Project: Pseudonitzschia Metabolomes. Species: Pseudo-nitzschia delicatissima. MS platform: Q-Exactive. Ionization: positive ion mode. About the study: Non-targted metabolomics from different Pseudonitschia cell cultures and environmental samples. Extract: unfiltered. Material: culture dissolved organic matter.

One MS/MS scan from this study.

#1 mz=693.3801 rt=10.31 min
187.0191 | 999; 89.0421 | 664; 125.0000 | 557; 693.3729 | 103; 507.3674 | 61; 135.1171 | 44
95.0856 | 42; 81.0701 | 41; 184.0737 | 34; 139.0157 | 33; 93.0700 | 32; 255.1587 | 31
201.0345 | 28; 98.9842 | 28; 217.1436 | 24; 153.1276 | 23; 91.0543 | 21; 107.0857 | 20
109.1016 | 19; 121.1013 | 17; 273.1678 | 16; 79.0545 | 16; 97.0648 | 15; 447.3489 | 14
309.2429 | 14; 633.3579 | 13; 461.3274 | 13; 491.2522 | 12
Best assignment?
No confident match or formula.
